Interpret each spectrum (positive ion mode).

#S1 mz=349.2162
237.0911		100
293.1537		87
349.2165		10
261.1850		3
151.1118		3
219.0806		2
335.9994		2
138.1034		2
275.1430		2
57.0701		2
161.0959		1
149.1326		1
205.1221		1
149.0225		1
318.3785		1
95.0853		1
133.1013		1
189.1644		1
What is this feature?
Ion formula probably C24H29O2+. It comes off at 20.4 min.
Assigned peaks: m/z 237.0911 C16H13O2+; m/z 293.1537 C20H21O2+ loss of C4H8; m/z 349.2165 C24H29O2+ precursor

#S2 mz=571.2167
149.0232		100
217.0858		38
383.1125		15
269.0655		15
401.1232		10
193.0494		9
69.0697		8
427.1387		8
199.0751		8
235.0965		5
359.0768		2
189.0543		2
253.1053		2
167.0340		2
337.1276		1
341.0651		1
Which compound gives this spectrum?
Ion formula probably C30H35O11+. It comes off at 17.5 min.
Assigned peaks: m/z 69.0697 C5H9+; m/z 149.0232 C8H5O3+; m/z 193.0494 C10H9O4+; m/z 199.0751 C13H11O2+; m/z 217.0858 C13H13O3+; m/z 235.0965 C13H15O4+; m/z 269.0655 C12H13O7+; m/z 383.1125 C21H19O7+; m/z 401.1232 C21H21O8+; m/z 427.1387 C23H23O8+

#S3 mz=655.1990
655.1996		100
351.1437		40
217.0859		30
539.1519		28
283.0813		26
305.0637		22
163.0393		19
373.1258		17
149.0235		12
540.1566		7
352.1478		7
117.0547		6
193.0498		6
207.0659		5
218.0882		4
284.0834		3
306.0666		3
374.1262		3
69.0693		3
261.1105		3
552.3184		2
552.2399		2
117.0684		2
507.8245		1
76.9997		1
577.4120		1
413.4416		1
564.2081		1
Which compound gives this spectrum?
C31H36NaO14+; most likely C31H36O14 as [M+Na]+. No structure assigned. It comes off at 18.5 min.
Assigned peaks: m/z 69.0693 C5H9+; m/z 117.0547 C5H9O3+; m/z 149.0235 C8H5O3+; m/z 163.0393 C9H7O3+; m/z 193.0498 C10H9O4+; m/z 217.0859 C13H13O3+; m/z 283.0813 C13H15O7+; m/z 351.1437 C18H23O7+; m/z 373.1258 C18H22NaO7+; m/z 539.1519 C26H28NaO11+; m/z 655.1996 C31H36NaO14+ precursor

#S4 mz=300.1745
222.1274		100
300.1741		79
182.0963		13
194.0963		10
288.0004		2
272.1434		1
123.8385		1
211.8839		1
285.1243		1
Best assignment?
Ion formula C22H22N+; adduct and structure open. It comes off at 20.7 min.
Assigned peaks: m/z 182.0963 C13H12N+; m/z 194.0963 C14H12N+; m/z 222.1274 C16H16N+ loss of C6H6; m/z 300.1741 C22H22N+ precursor

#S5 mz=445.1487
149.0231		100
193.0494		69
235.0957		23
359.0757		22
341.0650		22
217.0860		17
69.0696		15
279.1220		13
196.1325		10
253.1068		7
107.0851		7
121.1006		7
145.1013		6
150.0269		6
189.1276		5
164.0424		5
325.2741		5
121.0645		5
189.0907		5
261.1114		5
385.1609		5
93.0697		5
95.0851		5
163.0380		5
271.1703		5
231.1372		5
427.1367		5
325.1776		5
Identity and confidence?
C23H25O9+; most likely C23H24O9 as [M+H]+. No structure assigned. It comes off at 14.8 min.
Assigned peaks: m/z 69.0696 C5H9+; m/z 93.0697 C7H9+; m/z 95.0851 C7H11+; m/z 107.0851 C8H11+; m/z 121.0645 C8H9O+; m/z 121.1006 C9H13+; m/z 145.1013 C11H13+; m/z 149.0231 C8H5O3+; m/z 163.0380 C9H7O3+; m/z 189.0907 C12H13O2+; m/z 189.1276 C13H17O+; m/z 193.0494 C10H9O4+; m/z 217.0860 C13H13O3+; m/z 231.1372 C15H19O2+; m/z 235.0957 C13H15O4+; m/z 253.1068 C13H17O5+; m/z 261.1114 C15H17O4+; m/z 279.1220 C15H19O5+; m/z 341.0650 C18H13O7+; m/z 359.0757 C18H15O8+ loss of C5H10O; m/z 427.1367 C23H23O8+ loss of H2O

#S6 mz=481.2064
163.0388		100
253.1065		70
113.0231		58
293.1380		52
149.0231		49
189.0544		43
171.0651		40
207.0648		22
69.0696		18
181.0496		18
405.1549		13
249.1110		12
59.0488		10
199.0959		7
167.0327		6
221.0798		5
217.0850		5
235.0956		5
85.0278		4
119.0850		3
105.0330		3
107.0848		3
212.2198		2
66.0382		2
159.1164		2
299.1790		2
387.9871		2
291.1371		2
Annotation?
C24H33O10+; most likely C24H32O10 as [M+H]+. No structure assigned. It comes off at 17.5 min.
Assigned peaks: m/z 59.0488 C3H7O+; m/z 69.0696 C5H9+; m/z 113.0231 C5H5O3+; m/z 149.0231 C8H5O3+; m/z 163.0388 C9H7O3+; m/z 167.0327 C8H7O4+; m/z 171.0651 C8H11O4+; m/z 181.0496 C9H9O4+; m/z 189.0544 C11H9O3+; m/z 199.0959 C10H15O4+; m/z 207.0648 C11H11O4+; m/z 217.0850 C13H13O3+; m/z 221.0798 C12H13O4+; m/z 235.0956 C13H15O4+; m/z 249.1110 C14H17O4+; m/z 253.1065 C13H17O5+; m/z 293.1380 C16H21O5+; m/z 405.1549 C21H25O8+ loss of C3H8O2

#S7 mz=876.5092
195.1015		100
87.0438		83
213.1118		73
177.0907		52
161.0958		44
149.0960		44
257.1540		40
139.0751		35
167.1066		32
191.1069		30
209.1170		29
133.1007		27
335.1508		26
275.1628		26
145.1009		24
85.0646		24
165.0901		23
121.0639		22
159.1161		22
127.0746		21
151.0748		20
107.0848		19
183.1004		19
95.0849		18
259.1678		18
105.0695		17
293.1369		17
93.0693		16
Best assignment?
Ion formula C47H74NO14+; adduct and structure open. It comes off at 18.7 min.
Assigned peaks: m/z 85.0646 C5H9O+; m/z 87.0438 C4H7O2+; m/z 93.0693 C7H9+; m/z 95.0849 C7H11+; m/z 105.0695 C8H9+; m/z 107.0848 C8H11+; m/z 121.0639 C8H9O+; m/z 127.0746 C7H11O2+; m/z 133.1007 C10H13+; m/z 139.0751 C8H11O2+; m/z 145.1009 C11H13+; m/z 149.0960 C10H13O+; m/z 151.0748 C9H11O2+; m/z 159.1161 C12H15+; m/z 161.0958 C11H13O+; m/z 165.0901 C10H13O2+; m/z 167.1066 C10H15O2+; m/z 177.0907 C11H13O2+; m/z 183.1004 C10H15O3+; m/z 191.1069 C12H15O2+; m/z 195.1015 C11H15O3+; m/z 209.1170 C12H17O3+; m/z 213.1118 C11H17O4+; m/z 257.1540 C17H21O2+; m/z 275.1628 C17H23O3+; m/z 293.1369 C16H21O5+; m/z 335.1508 C21H21NO3+•

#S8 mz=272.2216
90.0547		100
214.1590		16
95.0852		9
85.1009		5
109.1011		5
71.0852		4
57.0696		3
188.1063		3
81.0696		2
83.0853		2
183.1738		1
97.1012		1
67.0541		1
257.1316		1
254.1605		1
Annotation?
C15H30NO3+; most likely C15H29NO3 as [M+H]+. No structure assigned. It comes off at 18.2 min.
Assigned peaks: m/z 71.0852 C5H11+; m/z 85.1009 C6H13+; m/z 90.0547 C3H8NO2+; m/z 95.0852 C7H11+; m/z 109.1011 C8H13+

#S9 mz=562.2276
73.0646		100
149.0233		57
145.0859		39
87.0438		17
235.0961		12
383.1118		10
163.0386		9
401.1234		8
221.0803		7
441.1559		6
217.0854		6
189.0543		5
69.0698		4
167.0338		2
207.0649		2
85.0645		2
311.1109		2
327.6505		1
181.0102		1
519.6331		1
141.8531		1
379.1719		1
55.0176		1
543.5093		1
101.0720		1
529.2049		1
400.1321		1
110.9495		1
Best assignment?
C28H36NO11+; most likely C28H32O11 as [M+NH4]+. No structure assigned. It comes off at 18.4 min.
Assigned peaks: m/z 73.0646 C4H9O+; m/z 87.0438 C4H7O2+; m/z 145.0859 C7H13O3+; m/z 149.0233 C8H5O3+; m/z 163.0386 C9H7O3+; m/z 189.0543 C11H9O3+; m/z 217.0854 C13H13O3+; m/z 221.0803 C12H13O4+; m/z 235.0961 C13H15O4+; m/z 383.1118 C21H19O7+; m/z 401.1234 C21H21O8+

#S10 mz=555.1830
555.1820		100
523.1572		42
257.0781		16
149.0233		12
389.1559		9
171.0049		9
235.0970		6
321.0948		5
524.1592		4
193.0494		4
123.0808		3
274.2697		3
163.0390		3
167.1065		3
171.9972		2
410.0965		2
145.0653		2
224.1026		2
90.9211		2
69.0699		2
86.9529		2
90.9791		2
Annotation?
C27H32NaO11+; most likely C27H32O11 as [M+Na]+. No structure assigned. It comes off at 17.4 min.
Assigned peaks: m/z 69.0699 C5H9+; m/z 90.9791 C3NaO2+; m/z 123.0808 C8H11O+; m/z 145.0653 C10H9O+; m/z 149.0233 C8H5O3+; m/z 163.0390 C9H7O3+; m/z 167.1065 C10H15O2+; m/z 193.0494 C10H9O4+; m/z 235.0970 C13H15O4+; m/z 257.0781 C13H14NaO4+; m/z 321.0948 C14H18NaO7+; m/z 389.1559 C19H26NaO7+; m/z 523.1572 C26H28NaO10+ loss of CH4O; m/z 555.1820 C27H32NaO11+ precursor

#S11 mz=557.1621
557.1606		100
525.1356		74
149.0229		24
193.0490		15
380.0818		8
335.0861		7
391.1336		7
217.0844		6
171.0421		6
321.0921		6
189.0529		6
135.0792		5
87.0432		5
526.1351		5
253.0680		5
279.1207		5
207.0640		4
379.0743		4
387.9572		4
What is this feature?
C26H30NaO12+; most likely C26H30O12 as [M+Na]+. No structure assigned. It comes off at 14.5 min.
Assigned peaks: m/z 87.0432 C4H7O2+; m/z 135.0792 C9H11O+; m/z 149.0229 C8H5O3+; m/z 171.0421 C9H8NaO2+; m/z 189.0529 C9H10NaO3+; m/z 193.0490 C10H9O4+; m/z 207.0640 C11H11O4+; m/z 253.0680 C10H14NaO6+; m/z 279.1207 C13H20NaO5+; m/z 525.1356 C25H26NaO11+ loss of CH4O; m/z 557.1606 C26H30NaO12+ precursor

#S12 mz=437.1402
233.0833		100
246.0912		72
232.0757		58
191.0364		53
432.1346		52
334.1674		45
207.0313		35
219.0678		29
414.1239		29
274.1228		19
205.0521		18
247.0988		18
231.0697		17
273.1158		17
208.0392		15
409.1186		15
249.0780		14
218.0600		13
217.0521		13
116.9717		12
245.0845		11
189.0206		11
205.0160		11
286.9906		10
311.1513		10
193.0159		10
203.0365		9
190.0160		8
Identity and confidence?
No confident match or formula. It comes off at 24.9 min.

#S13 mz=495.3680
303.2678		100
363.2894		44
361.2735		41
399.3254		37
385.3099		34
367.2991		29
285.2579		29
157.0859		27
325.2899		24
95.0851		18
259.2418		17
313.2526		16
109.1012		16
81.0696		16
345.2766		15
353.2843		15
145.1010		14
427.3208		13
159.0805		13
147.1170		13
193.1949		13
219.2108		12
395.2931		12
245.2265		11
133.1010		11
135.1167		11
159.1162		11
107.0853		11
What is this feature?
C29H51O6+; most likely C29H50O6 as [M+H]+. No structure assigned. It comes off at 21.9 min.
Assigned peaks: m/z 81.0696 C6H9+; m/z 95.0851 C7H11+; m/z 107.0853 C8H11+; m/z 109.1012 C8H13+; m/z 133.1010 C10H13+; m/z 135.1167 C10H15+; m/z 145.1010 C11H13+; m/z 147.1170 C11H15+; m/z 157.0859 C8H13O3+; m/z 159.0805 C11H11O+; m/z 159.1162 C12H15+; m/z 193.1949 C14H25+; m/z 219.2108 C16H27+; m/z 245.2265 C18H29+; m/z 259.2418 C19H31+; m/z 285.2579 C21H33+; m/z 303.2678 C21H35O+; m/z 361.2735 C23H37O3+; m/z 363.2894 C23H39O3+; m/z 367.2991 C26H39O+; m/z 385.3099 C26H41O2+; m/z 395.2931 C27H39O2+; m/z 399.3254 C27H43O2+ loss of C2H8O4; m/z 427.3208 C28H43O3+ loss of CH8O3

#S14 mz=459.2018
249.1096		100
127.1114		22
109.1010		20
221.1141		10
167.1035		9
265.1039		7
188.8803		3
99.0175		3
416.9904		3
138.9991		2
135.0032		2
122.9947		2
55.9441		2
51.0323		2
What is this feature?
C20H36NaO8S+; most likely C20H36O8S as [M+Na]+. No structure assigned. It comes off at 22.6 min.
Assigned peaks: m/z 109.1010 C8H13+; m/z 127.1114 C8H15O+; m/z 167.1035 C8H16NaO2+; m/z 221.1141 C11H18NaO3+; m/z 249.1096 C12H18NaO4+; m/z 265.1039 C12H18NaO5+

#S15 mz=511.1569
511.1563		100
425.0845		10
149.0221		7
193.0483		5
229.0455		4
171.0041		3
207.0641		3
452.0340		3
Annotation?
C25H28NaO10+; most likely C25H28O10 as [M+Na]+. No structure assigned. It comes off at 14.5 min.
Assigned peaks: m/z 149.0221 C8H5O3+; m/z 193.0483 C10H9O4+; m/z 207.0641 C11H11O4+; m/z 511.1563 C25H28NaO10+ precursor

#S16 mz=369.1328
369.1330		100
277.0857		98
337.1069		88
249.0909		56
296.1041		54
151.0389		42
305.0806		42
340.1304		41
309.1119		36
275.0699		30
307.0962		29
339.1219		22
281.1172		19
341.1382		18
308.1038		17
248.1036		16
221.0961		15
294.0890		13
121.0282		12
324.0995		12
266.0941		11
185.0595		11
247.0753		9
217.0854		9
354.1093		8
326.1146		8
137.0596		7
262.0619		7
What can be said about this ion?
Ion formula C21H21O6+; adduct and structure open. It comes off at 15.2 min.
Assigned peaks: m/z 121.0282 C7H5O2+; m/z 137.0596 C8H9O2+; m/z 151.0389 C8H7O3+; m/z 185.0595 C12H9O2+; m/z 217.0854 C13H13O3+; m/z 221.0961 C16H13O+; m/z 247.0753 C17H11O2+; m/z 248.1036 C14H16O4+•; m/z 249.0909 C17H13O2+; m/z 266.0941 C17H14O3+•; m/z 275.0699 C18H11O3+ loss of C3H10O3; m/z 277.0857 C18H13O3+ loss of C3H8O3; m/z 281.1172 C18H17O3+ loss of C3H4O3; m/z 294.0890 C18H14O4+•; m/z 296.1041 C18H16O4+•; m/z 305.0806 C19H13O4+ loss of C2H8O2; m/z 307.0962 C19H15O4+ loss of C2H6O2; m/z 308.1038 C19H16O4+•; m/z 309.1119 C19H17O4+ loss of C2H4O2; m/z 324.0995 C19H16O5+•; m/z 337.1069 C20H17O5+ loss of CH4O; m/z 339.1219 C20H19O5+ loss of CH2O; m/z 340.1304 C20H20O5+•; m/z 341.1382 C20H21O5+ loss of CO; m/z 369.1330 C21H21O6+ precursor

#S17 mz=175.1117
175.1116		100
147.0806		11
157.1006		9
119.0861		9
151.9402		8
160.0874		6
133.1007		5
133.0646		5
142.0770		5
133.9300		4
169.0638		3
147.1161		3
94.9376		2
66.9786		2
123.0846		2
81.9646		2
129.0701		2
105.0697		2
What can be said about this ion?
Ion formula C12H15O+; adduct and structure open. It comes off at 25.2 min.
Assigned peaks: m/z 105.0697 C8H9+ loss of C4H6O; m/z 119.0861 C9H11+ loss of C3H4O; m/z 129.0701 C10H9+ loss of C2H6O; m/z 133.0646 C9H9O+ loss of C3H6; m/z 133.1007 C10H13+ loss of C2H2O; m/z 142.0770 C11H10+•; m/z 147.0806 C10H11O+ loss of C2H4; m/z 147.1161 C11H15+ loss of CO; m/z 157.1006 C12H13+ loss of H2O; m/z 160.0874 C11H12O+•; m/z 175.1116 C12H15O+ precursor

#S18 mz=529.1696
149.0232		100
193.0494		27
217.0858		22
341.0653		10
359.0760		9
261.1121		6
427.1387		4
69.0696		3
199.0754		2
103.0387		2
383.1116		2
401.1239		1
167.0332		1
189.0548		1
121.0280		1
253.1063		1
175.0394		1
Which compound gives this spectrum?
Ion formula probably C27H29O11+. It comes off at 15.1 min.
Assigned peaks: m/z 149.0232 C8H5O3+; m/z 193.0494 C10H9O4+; m/z 217.0858 C13H13O3+; m/z 261.1121 C15H17O4+; m/z 341.0653 C18H13O7+; m/z 359.0760 C18H15O8+; m/z 427.1387 C23H23O8+

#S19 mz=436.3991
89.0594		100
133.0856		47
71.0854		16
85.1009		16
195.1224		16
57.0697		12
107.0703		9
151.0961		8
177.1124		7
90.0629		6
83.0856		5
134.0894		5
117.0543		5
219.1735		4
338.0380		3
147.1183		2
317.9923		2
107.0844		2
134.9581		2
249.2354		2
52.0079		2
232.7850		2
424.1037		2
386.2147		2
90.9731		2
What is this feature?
C24H54NO5+; most likely C24H50O5 as [M+NH4]+. No structure assigned. Likely class: Organooxygen compounds. It comes off at 20.9 min.
Assigned peaks: m/z 57.0697 C4H9+; m/z 71.0854 C5H11+; m/z 83.0856 C6H11+; m/z 85.1009 C6H13+; m/z 107.0703 C4H11O3+; m/z 117.0543 C5H9O3+; m/z 151.0961 C6H15O4+; m/z 195.1224 C8H19O5+
Candidates for C24H50O5 [M+NH4]+, with the chance of each: 2-[2-[2-(2-hexadecoxyethoxy)ethoxy]ethoxy]ethanol, CCCCCCCCCCCCCCCCOCCOCCOCCOCCO 54%; not listed 46%

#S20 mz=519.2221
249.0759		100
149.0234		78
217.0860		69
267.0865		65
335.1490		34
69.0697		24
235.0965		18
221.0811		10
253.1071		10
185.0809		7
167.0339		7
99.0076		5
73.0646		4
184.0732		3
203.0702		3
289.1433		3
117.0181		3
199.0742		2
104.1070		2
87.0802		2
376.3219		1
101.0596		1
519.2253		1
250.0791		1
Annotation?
The ion is best explained as C27H35O10+. It comes off at 17.3 min.
Assigned peaks: m/z 69.0697 C5H9+; m/z 73.0646 C4H9O+; m/z 99.0076 C4H3O3+; m/z 149.0234 C8H5O3+; m/z 167.0339 C8H7O4+; m/z 185.0809 C9H13O4+; m/z 217.0860 C13H13O3+; m/z 221.0811 C12H13O4+; m/z 235.0965 C13H15O4+; m/z 249.0759 C13H13O5+; m/z 253.1071 C13H17O5+; m/z 267.0865 C13H15O6+; m/z 335.1490 C18H23O6+; m/z 519.2253 C27H35O10+ precursor

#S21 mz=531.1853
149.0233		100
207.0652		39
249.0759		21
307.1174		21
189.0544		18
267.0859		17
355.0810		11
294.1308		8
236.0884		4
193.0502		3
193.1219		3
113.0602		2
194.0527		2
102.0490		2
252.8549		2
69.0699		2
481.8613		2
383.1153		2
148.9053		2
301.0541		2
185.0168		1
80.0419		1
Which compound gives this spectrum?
Ion formula probably C27H31O11+. It comes off at 16.4 min.
Assigned peaks: m/z 149.0233 C8H5O3+; m/z 189.0544 C11H9O3+; m/z 207.0652 C11H11O4+; m/z 249.0759 C13H13O5+; m/z 267.0859 C13H15O6+; m/z 307.1174 C16H19O6+; m/z 355.0810 C19H15O7+

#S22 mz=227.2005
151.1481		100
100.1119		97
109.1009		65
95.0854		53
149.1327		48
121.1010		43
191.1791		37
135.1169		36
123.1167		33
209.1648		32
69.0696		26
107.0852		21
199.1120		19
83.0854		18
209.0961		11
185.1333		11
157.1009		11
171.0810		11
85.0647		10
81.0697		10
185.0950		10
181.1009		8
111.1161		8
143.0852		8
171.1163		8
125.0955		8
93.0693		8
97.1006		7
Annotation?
C14H27O2+; most likely C14H26O2 as [M+H]+. No structure assigned. It comes off at 16.2 min.
Assigned peaks: m/z 69.0696 C5H9+; m/z 81.0697 C6H9+; m/z 83.0854 C6H11+; m/z 85.0647 C5H9O+; m/z 93.0693 C7H9+; m/z 95.0854 C7H11+; m/z 97.1006 C7H13+; m/z 107.0852 C8H11+; m/z 109.1009 C8H13+; m/z 111.1161 C8H15+; m/z 121.1010 C9H13+; m/z 123.1167 C9H15+; m/z 125.0955 C8H13O+; m/z 149.1327 C11H17+ loss of C3H10O2; m/z 151.1481 C11H19+ loss of C3H8O2; m/z 191.1791 C14H23+ loss of 2 H2O

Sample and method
Source given for the study: environmental samples
Acquired on: Q Exactive
Preparation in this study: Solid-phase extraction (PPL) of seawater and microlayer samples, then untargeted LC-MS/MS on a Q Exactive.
Extract: solid-phase extraction (PPL)
Setting: seaspray mesocosm
Material: dissolved organic matter
Data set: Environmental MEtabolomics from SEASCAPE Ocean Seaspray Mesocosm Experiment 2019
